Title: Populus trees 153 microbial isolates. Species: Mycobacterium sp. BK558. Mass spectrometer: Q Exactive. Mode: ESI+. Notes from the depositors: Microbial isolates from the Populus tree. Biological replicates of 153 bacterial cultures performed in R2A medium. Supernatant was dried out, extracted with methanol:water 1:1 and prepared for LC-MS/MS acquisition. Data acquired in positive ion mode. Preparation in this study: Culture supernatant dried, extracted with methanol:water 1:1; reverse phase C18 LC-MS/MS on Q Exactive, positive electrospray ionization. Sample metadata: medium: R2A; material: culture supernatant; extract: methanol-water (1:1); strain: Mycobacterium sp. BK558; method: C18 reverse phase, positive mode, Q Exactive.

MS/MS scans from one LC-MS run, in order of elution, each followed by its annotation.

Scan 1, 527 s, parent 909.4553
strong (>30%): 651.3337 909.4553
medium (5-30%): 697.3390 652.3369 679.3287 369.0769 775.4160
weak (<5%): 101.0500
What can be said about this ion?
Unassigned.

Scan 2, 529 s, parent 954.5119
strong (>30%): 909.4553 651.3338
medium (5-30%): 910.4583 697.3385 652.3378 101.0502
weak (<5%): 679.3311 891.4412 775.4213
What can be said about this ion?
Not annotated.

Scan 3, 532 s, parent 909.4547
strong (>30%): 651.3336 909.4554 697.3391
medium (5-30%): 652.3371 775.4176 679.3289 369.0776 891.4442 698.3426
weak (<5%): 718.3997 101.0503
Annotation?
Not annotated.

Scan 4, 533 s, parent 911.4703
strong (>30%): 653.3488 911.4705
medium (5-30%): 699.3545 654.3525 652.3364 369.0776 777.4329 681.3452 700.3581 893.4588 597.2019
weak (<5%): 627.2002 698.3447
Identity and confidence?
Unknown.

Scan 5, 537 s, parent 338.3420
strong (>30%): 338.3422 [C22H44NO+ (precursor)] 303.3050 [C22H39+ (loss of H2O + NH3)] 321.3156 [C22H41O+ (loss of NH3)] 135.1170 [C10H15+]
medium (5-30%): 111.1170 [C8H15+] 149.1328 [C11H17+] 109.1013 [C8H13+] 121.1013 [C9H13+] 114.0915 [C6H12NO+] 163.1483 [C12H19+] 123.1170 [C9H15+] 128.1071 [C7H14NO+] 100.0758 111.0806 177.1640 [C13H21+] 125.0963 142.1229 [C8H16NO+] 107.0857 125.1327 [C9H17+] 156.1386 [C9H18NO+] 304.3085 139.1119 [C9H15O+] 137.1327 [C10H17+] 322.3193 153.1276 [C10H17O+] 191.1796 184.1697 [C11H22NO+] 205.1956 233.2265 170.1542 [C10H20NO+] 219.2110 167.1434 [C11H19O+]
weak (<5%): 240.2327 [C15H30NO+ (loss of C7H14)] 226.2168 [C14H28NO+] 247.2419 198.1854 [C12H24NO+]
Annotation?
Lipid FA 22:1 amide (C22H43NO, [M+H]+), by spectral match. Class: fatty acid amide.

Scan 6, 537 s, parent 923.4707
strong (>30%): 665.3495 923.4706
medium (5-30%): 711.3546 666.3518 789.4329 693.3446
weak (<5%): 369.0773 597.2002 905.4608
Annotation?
No confident match or formula.

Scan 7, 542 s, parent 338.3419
strong (>30%): 338.3422 [C22H44NO+ (precursor)] 321.3156 [C22H41O+ (loss of NH3)] 303.3048 [C22H39+ (loss of H2O + NH3)] 111.1169 [C8H15+] 135.1170 [C10H15+]
medium (5-30%): 109.1013 [C8H13+] 114.0914 [C6H12NO+] 149.1327 [C11H17+] 121.1012 [C9H13+] 128.1071 [C7H14NO+] 163.1484 [C12H19+] 209.0788 139.1117 [C9H15O+] 100.0757 111.0805 123.1170 [C9H15+] 125.0962 107.0856 125.1325 [C9H17+] 153.1275 [C10H17O+] 137.1326 [C10H17+] 297.1312 322.3189 177.1640 [C13H21+] 125.0209 142.1229 [C8H16NO+] 304.3083 247.2425 123.0417 184.1698 [C11H22NO+] 170.1543 [C10H20NO+] 156.1384 [C9H18NO+] 151.1484 [C11H19+] 254.2479 [C16H32NO+ (loss of C6H12)] 268.2640 [C17H34NO+ (loss of C5H10)] 233.2269
What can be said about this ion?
Tentative: FA 22:1 amide (C22H43NO, [M+H]+). Compound class: fatty acid amide.
